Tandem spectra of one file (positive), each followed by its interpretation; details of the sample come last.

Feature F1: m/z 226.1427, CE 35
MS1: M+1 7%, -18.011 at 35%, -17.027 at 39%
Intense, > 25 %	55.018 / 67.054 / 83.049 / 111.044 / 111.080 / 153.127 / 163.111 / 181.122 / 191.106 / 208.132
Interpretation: Ion formula C12H20NO3+; adduct and structure open. (p = 0.99). RT = 2.3 min.
Assigned peaks: 55.018 C3H3O+; 67.054 C5H7+; 83.049 C5H7O+; 111.044 C6H7O2+; 111.080 C7H11O+; 153.127 C10H17O+; 163.111 C11H15O+; 181.122 C11H17O2+; 191.106 C12H15O2+; 208.132 C12H18NO2+

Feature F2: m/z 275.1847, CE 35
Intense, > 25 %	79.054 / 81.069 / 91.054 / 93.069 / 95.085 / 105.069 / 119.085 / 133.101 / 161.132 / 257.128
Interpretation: Likely formula C14H26O5 ([M+H]+, ion C14H27O5+). (p = 0.94). RT = 2.4 min.
Assigned peaks: 79.054 C6H7+; 81.069 C6H9+; 91.054 C7H7+; 93.069 C7H9+; 95.085 C7H11+; 105.069 C8H9+; 119.085 C9H11+; 133.101 C10H13+; 161.132 C12H17+

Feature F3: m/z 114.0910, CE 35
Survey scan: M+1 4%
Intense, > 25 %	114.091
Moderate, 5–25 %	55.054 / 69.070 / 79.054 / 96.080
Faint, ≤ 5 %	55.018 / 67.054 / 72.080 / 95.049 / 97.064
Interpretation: Ion formula C6H12NO+; adduct and structure open. (p = 1.00). RT = 2.4 min.
Assigned peaks: 55.018 C3H3O+; 55.054 C4H7+; 67.054 C5H7+; 69.070 C5H9+; 72.080 C4H10N+; 79.054 C6H7+; 96.080 C6H10N+; 97.064 C6H9O+; 114.091 C6H12NO+ precursor

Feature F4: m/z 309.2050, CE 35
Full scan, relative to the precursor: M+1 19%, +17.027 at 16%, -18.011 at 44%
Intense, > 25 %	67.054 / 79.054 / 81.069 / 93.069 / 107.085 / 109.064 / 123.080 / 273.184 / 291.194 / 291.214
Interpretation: Ion formula C18H29O4+; adduct and structure open. (p = 1.00). RT = 2.3 min.
Assigned peaks: 67.054 C5H7+; 79.054 C6H7+; 81.069 C6H9+; 93.069 C7H9+; 107.085 C8H11+; 109.064 C7H9O+; 123.080 C8H11O+; 273.184 C18H25O2+; 291.194 C18H27O3+

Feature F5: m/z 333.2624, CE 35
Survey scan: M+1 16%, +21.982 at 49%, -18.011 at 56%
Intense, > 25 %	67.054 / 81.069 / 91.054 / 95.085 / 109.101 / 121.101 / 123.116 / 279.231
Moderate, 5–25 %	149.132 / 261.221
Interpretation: Ion formula C18H37O5+; adduct and structure open. Likely class: Fatty Acyls. (p = 1.00). RT = 2.2 min.
Assigned peaks: 67.054 C5H7+; 81.069 C6H9+; 91.054 C7H7+; 95.085 C7H11+; 109.101 C8H13+; 121.101 C9H13+; 123.116 C9H15+; 149.132 C11H17+; 261.221 C18H29O+; 279.231 C18H31O2+

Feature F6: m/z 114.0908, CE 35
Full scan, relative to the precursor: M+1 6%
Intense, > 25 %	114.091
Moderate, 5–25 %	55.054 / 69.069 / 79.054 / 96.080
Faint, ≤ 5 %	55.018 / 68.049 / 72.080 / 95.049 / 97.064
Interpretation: Ion formula C6H12NO+; adduct and structure open. (p = 1.00). RT = 2.3 min.
Assigned peaks: 55.018 C3H3O+; 55.054 C4H7+; 68.049 C4H6N+; 69.069 C5H9+; 72.080 C4H10N+; 79.054 C6H7+; 96.080 C6H10N+; 97.064 C6H9O+; 114.091 C6H12NO+ precursor

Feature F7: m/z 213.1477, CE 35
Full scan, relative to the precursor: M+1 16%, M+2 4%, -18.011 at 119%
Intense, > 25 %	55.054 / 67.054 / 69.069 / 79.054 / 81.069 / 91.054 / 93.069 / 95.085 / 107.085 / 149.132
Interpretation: Ion formula C12H21O3+; adduct and structure open. (p = 1.00). RT = 2.2 min.
Assigned peaks: 55.054 C4H7+; 67.054 C5H7+; 69.069 C5H9+; 79.054 C6H7+; 81.069 C6H9+; 91.054 C7H7+; 93.069 C7H9+; 95.085 C7H11+; 107.085 C8H11+; 149.132 C11H17+

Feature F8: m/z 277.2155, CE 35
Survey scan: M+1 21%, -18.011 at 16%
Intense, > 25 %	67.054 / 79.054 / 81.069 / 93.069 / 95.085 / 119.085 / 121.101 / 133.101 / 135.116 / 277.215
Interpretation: Ion formula C18H29O2+; adduct and structure open. (p = 1.00). RT = 2.4 min.
Assigned peaks: 67.054 C5H7+; 79.054 C6H7+; 81.069 C6H9+; 93.069 C7H9+; 95.085 C7H11+; 119.085 C9H11+; 121.101 C9H13+; 133.101 C10H13+; 135.116 C10H15+; 277.215 C18H29O2+ precursor

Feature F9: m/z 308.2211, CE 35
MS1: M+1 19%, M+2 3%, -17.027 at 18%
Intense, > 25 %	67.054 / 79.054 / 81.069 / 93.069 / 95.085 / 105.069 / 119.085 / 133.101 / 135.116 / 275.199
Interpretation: Ion formula C18H30NO3+; adduct and structure open. (p = 0.99). RT = 2.3 min.
Assigned peaks: 67.054 C5H7+; 79.054 C6H7+; 81.069 C6H9+; 93.069 C7H9+; 95.085 C7H11+; 105.069 C8H9+; 119.085 C9H11+; 133.101 C10H13+; 135.116 C10H15+

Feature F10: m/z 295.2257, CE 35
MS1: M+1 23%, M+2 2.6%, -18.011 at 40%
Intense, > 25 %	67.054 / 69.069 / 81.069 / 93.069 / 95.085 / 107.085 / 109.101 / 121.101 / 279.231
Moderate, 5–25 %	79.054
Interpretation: Ion formula C18H31O3+; adduct and structure open. (p = 1.00). RT = 2.2 min.
Assigned peaks: 67.054 C5H7+; 69.069 C5H9+; 79.054 C6H7+; 81.069 C6H9+; 93.069 C7H9+; 95.085 C7H11+; 107.085 C8H11+; 109.101 C8H13+; 121.101 C9H13+

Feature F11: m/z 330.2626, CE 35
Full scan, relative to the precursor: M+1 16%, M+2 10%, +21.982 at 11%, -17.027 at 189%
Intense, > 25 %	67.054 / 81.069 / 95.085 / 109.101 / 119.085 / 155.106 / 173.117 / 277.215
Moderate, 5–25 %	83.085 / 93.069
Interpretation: Ion formula C18H36NO4+; adduct and structure open. (p = 1.00). RT = 2.2 min.
Assigned peaks: 67.054 C5H7+; 81.069 C6H9+; 83.085 C6H11+; 93.069 C7H9+; 95.085 C7H11+; 109.101 C8H13+; 119.085 C9H11+; 155.106 C9H15O2+; 173.117 C9H17O3+; 277.215 C18H29O2+

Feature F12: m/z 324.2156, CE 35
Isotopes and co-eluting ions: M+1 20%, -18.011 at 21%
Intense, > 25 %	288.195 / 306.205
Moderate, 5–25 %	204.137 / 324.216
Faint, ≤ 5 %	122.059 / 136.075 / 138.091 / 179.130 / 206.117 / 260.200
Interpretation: Likely formula C18H29NO4 ([M+H]+, ion C18H30NO4+). (p = 0.99). RT = 2.3 min.
Assigned peaks: 136.075 C8H10NO+; 204.137 C13H18NO+; 260.200 C17H26NO+; 288.195 C18H26NO2+; 306.205 C18H28NO3+; 324.216 C18H30NO4+ precursor

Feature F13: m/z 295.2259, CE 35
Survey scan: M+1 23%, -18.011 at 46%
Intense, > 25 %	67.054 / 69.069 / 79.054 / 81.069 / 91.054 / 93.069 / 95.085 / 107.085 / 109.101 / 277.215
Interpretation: Ion formula C18H31O3+; adduct and structure open. Likely class: Fatty Acyls. (p = 1.00). RT = 2.2 min.
Assigned peaks: 67.054 C5H7+; 69.069 C5H9+; 79.054 C6H7+; 81.069 C6H9+; 91.054 C7H7+; 93.069 C7H9+; 95.085 C7H11+; 107.085 C8H11+; 109.101 C8H13+; 277.215 C18H29O2+

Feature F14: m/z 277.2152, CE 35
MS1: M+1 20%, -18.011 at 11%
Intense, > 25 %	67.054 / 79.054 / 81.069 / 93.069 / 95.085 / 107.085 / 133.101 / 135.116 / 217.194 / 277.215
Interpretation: Ion formula C18H29O2+; adduct and structure open. (p = 1.00). RT = 2.3 min.
Assigned peaks: 67.054 C5H7+; 79.054 C6H7+; 81.069 C6H9+; 93.069 C7H9+; 95.085 C7H11+; 107.085 C8H11+; 133.101 C10H13+; 135.116 C10H15+; 217.194 C16H25+; 277.215 C18H29O2+ precursor

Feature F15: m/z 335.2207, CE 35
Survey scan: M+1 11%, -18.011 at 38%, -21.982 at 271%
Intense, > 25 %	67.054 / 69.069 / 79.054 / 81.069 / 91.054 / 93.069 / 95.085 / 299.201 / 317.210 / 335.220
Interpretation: Ion formula C20H31O4+; adduct and structure open. (p = 1.00). RT = 2.2 min.
Assigned peaks: 67.054 C5H7+; 69.069 C5H9+; 79.054 C6H7+; 81.069 C6H9+; 91.054 C7H7+; 93.069 C7H9+; 95.085 C7H11+; 317.210 C20H29O3+; 335.220 C20H31O4+ precursor

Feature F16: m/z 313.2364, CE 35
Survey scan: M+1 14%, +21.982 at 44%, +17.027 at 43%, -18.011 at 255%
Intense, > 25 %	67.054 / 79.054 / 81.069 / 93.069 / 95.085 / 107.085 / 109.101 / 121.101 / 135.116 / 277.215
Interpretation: Ion formula C18H33O4+; adduct and structure open. (p = 1.00). RT = 2.3 min.
Assigned peaks: 67.054 C5H7+; 79.054 C6H7+; 81.069 C6H9+; 93.069 C7H9+; 95.085 C7H11+; 107.085 C8H11+; 109.101 C8H13+; 121.101 C9H13+; 135.116 C10H15+; 277.215 C18H29O2+

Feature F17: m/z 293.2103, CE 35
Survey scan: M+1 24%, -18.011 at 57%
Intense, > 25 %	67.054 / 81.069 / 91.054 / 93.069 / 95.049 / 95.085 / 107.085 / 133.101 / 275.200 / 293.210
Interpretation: Ion formula C18H29O3+; adduct and structure open. (p = 1.00). RT = 2.4 min.
Assigned peaks: 67.054 C5H7+; 81.069 C6H9+; 91.054 C7H7+; 93.069 C7H9+; 95.049 C6H7O+; 95.085 C7H11+; 107.085 C8H11+; 133.101 C10H13+; 275.200 C18H27O2+; 293.210 C18H29O3+ precursor

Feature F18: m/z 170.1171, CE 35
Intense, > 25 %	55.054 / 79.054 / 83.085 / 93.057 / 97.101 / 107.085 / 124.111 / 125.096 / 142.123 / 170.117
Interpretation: Ion formula C9H16NO2+; adduct and structure open. (p = 1.00). RT = 2.4 min.
Assigned peaks: 55.054 C4H7+; 79.054 C6H7+; 83.085 C6H11+; 93.057 C6H7N+•; 97.101 C7H13+; 107.085 C8H11+; 124.111 C8H14N+; 125.096 C8H13O+; 142.123 C8H16NO+; 170.117 C9H16NO2+ precursor

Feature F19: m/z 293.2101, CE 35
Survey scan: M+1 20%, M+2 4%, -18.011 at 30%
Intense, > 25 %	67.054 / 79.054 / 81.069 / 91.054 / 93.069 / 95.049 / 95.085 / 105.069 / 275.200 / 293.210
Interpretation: Ion formula C18H29O3+; adduct and structure open. Likely class: Fatty Acyls. (p = 1.00). RT = 2.3 min.
Assigned peaks: 67.054 C5H7+; 79.054 C6H7+; 81.069 C6H9+; 91.054 C7H7+; 93.069 C7H9+; 95.049 C6H7O+; 95.085 C7H11+; 105.069 C8H9+; 275.200 C18H27O2+; 293.210 C18H29O3+ precursor

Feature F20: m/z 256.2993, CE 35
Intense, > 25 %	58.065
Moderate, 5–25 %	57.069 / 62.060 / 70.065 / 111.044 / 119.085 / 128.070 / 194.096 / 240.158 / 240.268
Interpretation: Ion formula C17H38N+; adduct and structure open. Likely class: Organonitrogen compounds. (p = 1.00). RT = 2.3 min.
Possible structures (probability): 0.25 Trimethyltetradecylammonium, CCCCCCCCCCCCCC[N+](C)(C)C as [M]+; 0.03 N,N-dimethylpentadecan-1-amine, CCCCCCCCCCCCCCCN(C)C as [M+H]+; 0.72 none of these
Assigned peaks: 57.069 C4H9+; 58.065 C3H8N+; 240.268 C16H34N+

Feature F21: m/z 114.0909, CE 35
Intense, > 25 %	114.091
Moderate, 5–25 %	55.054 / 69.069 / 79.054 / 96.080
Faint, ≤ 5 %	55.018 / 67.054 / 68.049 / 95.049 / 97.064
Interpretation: Ion formula C6H12NO+; adduct and structure open. (p = 1.00). RT = 2.3 min.
Assigned peaks: 55.018 C3H3O+; 55.054 C4H7+; 67.054 C5H7+; 68.049 C4H6N+; 69.069 C5H9+; 79.054 C6H7+; 96.080 C6H10N+; 97.064 C6H9O+; 114.091 C6H12NO+ precursor

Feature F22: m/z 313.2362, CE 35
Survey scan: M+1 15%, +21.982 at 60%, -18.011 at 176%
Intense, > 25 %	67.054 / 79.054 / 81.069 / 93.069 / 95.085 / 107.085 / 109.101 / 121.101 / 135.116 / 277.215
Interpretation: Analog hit: FA 18:2;O | [M+H]+ | delta +15.9949 | +O. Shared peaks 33, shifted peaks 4. So [M+H]+ of C18H32O4. Probably an extra oxygen (hydroxylated or oxidized form); the site is not known. Treat the relationship as a lead only. RT = 2.3 min.
Assigned peaks: 67.054 C5H7+; 79.054 C6H7+; 81.069 C6H9+; 93.069 C7H9+; 95.085 C7H11+; 107.085 C8H11+; 109.101 C8H13+; 121.101 C9H13+; 135.116 C10H15+; 277.215 C18H29O2+

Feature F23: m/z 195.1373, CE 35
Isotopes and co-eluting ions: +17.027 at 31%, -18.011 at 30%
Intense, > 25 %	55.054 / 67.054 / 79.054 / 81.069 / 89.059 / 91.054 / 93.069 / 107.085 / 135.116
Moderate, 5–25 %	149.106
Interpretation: Ion formula C12H19O2+; adduct and structure open. (p = 1.00). RT = 2.3 min.
Assigned peaks: 55.054 C4H7+; 67.054 C5H7+; 79.054 C6H7+; 81.069 C6H9+; 91.054 C7H7+; 93.069 C7H9+; 107.085 C8H11+; 135.116 C10H15+

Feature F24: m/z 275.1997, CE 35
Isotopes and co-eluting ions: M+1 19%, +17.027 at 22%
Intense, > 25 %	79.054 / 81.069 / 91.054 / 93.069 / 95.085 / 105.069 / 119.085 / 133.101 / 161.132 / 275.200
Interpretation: Ion formula C18H27O2+; adduct and structure open. (p = 1.00). RT = 2.4 min.
Assigned peaks: 79.054 C6H7+; 81.069 C6H9+; 91.054 C7H7+; 93.069 C7H9+; 95.085 C7H11+; 105.069 C8H9+; 119.085 C9H11+; 133.101 C10H13+; 161.132 C12H17+; 275.200 C18H27O2+ precursor

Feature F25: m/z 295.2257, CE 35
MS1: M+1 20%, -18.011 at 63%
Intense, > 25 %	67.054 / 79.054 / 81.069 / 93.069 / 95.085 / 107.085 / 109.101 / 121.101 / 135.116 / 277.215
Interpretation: Ion formula C18H31O3+; adduct and structure open. (p = 1.00). RT = 2.3 min.
Assigned peaks: 67.054 C5H7+; 79.054 C6H7+; 81.069 C6H9+; 93.069 C7H9+; 95.085 C7H11+; 107.085 C8H11+; 109.101 C8H13+; 121.101 C9H13+; 135.116 C10H15+; 277.215 C18H29O2+

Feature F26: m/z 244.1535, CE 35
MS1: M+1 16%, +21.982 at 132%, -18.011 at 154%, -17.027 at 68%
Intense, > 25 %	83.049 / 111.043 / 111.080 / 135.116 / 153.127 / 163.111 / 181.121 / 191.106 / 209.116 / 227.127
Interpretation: Ion formula C12H22NO4+; adduct and structure open. (p = 1.00). RT = 2.4 min.
Assigned peaks: 83.049 C5H7O+; 111.043 C6H7O2+; 111.080 C7H11O+; 135.116 C10H15+; 153.127 C10H17O+; 163.111 C11H15O+; 181.121 C11H17O2+; 191.106 C12H15O2+; 209.116 C12H17O3+; 227.127 C12H19O4+

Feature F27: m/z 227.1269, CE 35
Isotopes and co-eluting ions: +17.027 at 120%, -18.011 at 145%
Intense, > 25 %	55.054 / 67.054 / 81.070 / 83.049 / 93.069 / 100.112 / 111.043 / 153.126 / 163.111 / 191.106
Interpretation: Ion formula C12H19O4+; adduct and structure open. (p = 1.00). RT = 2.2 min.
Possible structures for C12H20O5 [M+H-H2O]+ (probability): 0.10 4-Oxododecanedioic acid, O=C(O)CCCCCCCC(=O)CCC(=O)O; 0.90 none of these
Assigned peaks: 55.054 C4H7+; 67.054 C5H7+; 81.070 C6H9+; 83.049 C5H7O+; 93.069 C7H9+; 111.043 C6H7O2+; 153.126 C10H17O+; 163.111 C11H15O+; 191.106 C12H15O2+

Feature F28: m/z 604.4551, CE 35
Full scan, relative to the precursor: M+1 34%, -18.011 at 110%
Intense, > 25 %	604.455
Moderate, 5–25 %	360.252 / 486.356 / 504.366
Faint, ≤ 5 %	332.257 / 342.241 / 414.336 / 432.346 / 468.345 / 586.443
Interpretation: Ion formula probably C36H62NO6+. This ion alone may not settle the call. (p = 0.71). RT = 2.4 min.
Assigned peaks: 332.257 C21H34NO2+; 342.241 C22H32NO2+; 360.252 C22H34NO3+; 414.336 C27H44NO2+; 432.346 C27H46NO3+; 486.356 C30H48NO4+; 504.366 C30H50NO5+; 586.443 C36H60NO5+; 604.455 C36H62NO6+ precursor

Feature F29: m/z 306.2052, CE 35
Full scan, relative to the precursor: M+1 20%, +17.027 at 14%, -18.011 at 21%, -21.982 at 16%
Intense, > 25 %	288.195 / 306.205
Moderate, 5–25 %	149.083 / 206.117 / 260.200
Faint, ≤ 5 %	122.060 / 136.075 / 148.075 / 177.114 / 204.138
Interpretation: Ion formula C18H28NO3+; adduct and structure open. (p = 1.00). RT = 2.2 min.
Assigned peaks: 122.060 C7H8NO+; 136.075 C8H10NO+; 148.075 C9H10NO+; 149.083 C9H11NO+•; 204.138 C13H18NO+; 206.117 C12H16NO2+; 260.200 C17H26NO+; 288.195 C18H26NO2+; 306.205 C18H28NO3+ precursor

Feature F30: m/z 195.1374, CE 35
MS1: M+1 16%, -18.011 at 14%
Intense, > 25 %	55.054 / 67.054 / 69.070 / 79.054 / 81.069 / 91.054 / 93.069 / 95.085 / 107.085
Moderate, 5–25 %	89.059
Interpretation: Ion formula C12H19O2+; adduct and structure open. (p = 1.00). RT = 2.2 min.
Assigned peaks: 55.054 C4H7+; 67.054 C5H7+; 69.070 C5H9+; 79.054 C6H7+; 81.069 C6H9+; 91.054 C7H7+; 93.069 C7H9+; 95.085 C7H11+; 107.085 C8H11+

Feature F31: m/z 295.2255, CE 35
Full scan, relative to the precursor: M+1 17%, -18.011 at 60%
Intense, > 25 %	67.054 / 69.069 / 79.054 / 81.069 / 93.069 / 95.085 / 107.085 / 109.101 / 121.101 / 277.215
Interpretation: Ion formula C18H31O3+; adduct and structure open. (p = 1.00). RT = 2.3 min.
Assigned peaks: 67.054 C5H7+; 69.069 C5H9+; 79.054 C6H7+; 81.069 C6H9+; 93.069 C7H9+; 95.085 C7H11+; 107.085 C8H11+; 109.101 C8H13+; 121.101 C9H13+; 277.215 C18H29O2+

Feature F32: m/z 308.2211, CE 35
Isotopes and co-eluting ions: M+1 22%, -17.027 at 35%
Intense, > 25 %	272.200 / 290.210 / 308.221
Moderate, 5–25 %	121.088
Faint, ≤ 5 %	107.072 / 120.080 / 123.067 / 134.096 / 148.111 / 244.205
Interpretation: Likely formula C18H29NO3 ([M+H]+, ion C18H30NO3+). (p = 0.96). RT = 2.3 min.
Assigned peaks: 120.080 C8H10N+; 272.200 C18H26NO+; 290.210 C18H28NO2+; 308.221 C18H30NO3+ precursor

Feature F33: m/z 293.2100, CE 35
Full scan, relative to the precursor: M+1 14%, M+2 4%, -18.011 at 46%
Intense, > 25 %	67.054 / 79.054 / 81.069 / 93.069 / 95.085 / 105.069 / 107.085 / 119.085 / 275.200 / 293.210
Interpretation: Ion formula C18H29O3+; adduct and structure open. (p = 1.00). RT = 2.3 min.
Assigned peaks: 67.054 C5H7+; 79.054 C6H7+; 81.069 C6H9+; 93.069 C7H9+; 95.085 C7H11+; 105.069 C8H9+; 107.085 C8H11+; 119.085 C9H11+; 275.200 C18H27O2+; 293.210 C18H29O3+ precursor

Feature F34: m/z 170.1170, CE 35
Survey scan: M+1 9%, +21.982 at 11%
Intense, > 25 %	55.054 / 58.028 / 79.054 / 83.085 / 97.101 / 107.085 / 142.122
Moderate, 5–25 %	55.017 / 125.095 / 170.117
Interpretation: Ion formula C9H16NO2+; adduct and structure open. (p = 1.00). RT = 2.3 min.
Assigned peaks: 55.017 C3H3O+; 55.054 C4H7+; 58.028 C2H4NO+; 79.054 C6H7+; 83.085 C6H11+; 97.101 C7H13+; 107.085 C8H11+; 125.095 C8H13O+; 142.122 C8H16NO+; 170.117 C9H16NO2+ precursor

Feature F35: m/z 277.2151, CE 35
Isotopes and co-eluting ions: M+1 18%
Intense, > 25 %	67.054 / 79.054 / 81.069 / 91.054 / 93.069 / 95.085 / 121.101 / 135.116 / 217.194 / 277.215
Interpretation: Ion formula C18H29O2+; adduct and structure open. (p = 1.00). RT = 2.3 min.
Assigned peaks: 67.054 C5H7+; 79.054 C6H7+; 81.069 C6H9+; 91.054 C7H7+; 93.069 C7H9+; 95.085 C7H11+; 121.101 C9H13+; 135.116 C10H15+; 217.194 C16H25+; 277.215 C18H29O2+ precursor

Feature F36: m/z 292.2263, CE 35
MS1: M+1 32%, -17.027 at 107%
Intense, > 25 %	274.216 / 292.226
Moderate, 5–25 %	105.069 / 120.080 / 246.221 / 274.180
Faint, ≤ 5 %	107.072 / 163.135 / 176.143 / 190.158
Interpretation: Likely formula C18H29NO2 ([M+H]+, ion C18H30NO2+). (p = 0.96). RT = 2.2 min.
Assigned peaks: 105.069 C8H9+; 120.080 C8H10N+; 163.135 C11H17N+•; 176.143 C12H18N+; 246.221 C17H28N+; 274.216 C18H28NO+; 292.226 C18H30NO2+ precursor

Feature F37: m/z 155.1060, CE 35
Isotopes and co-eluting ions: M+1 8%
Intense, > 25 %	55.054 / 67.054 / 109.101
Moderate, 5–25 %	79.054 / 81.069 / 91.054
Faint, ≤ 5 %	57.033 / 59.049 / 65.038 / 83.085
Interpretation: Ion formula C9H15O2+; adduct and structure open. (p = 1.00). RT = 2.2 min.
Assigned peaks: 55.054 C4H7+; 57.033 C3H5O+; 59.049 C3H7O+; 67.054 C5H7+; 79.054 C6H7+; 81.069 C6H9+; 83.085 C6H11+; 91.054 C7H7+; 109.101 C8H13+

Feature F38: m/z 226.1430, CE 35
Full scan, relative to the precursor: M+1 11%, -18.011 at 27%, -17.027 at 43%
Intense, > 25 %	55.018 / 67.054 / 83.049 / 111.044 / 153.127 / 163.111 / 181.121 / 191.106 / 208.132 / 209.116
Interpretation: Ion formula C12H20NO3+; adduct and structure open. (p = 0.99). RT = 2.3 min.
Assigned peaks: 55.018 C3H3O+; 67.054 C5H7+; 83.049 C5H7O+; 111.044 C6H7O2+; 153.127 C10H17O+; 163.111 C11H15O+; 181.121 C11H17O2+; 191.106 C12H15O2+; 208.132 C12H18NO2+; 209.116 C12H17O3+

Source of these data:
Organism: Homo sapiens
Acquired on: Obitrap ID-X Tribrid
Decomposition stage: Skeletonised
Time: 872 days post-mortem
Clinical group: deceased body donor
Method: HILIC, positive ESI, metabolomics
Material: tibial bone
Project: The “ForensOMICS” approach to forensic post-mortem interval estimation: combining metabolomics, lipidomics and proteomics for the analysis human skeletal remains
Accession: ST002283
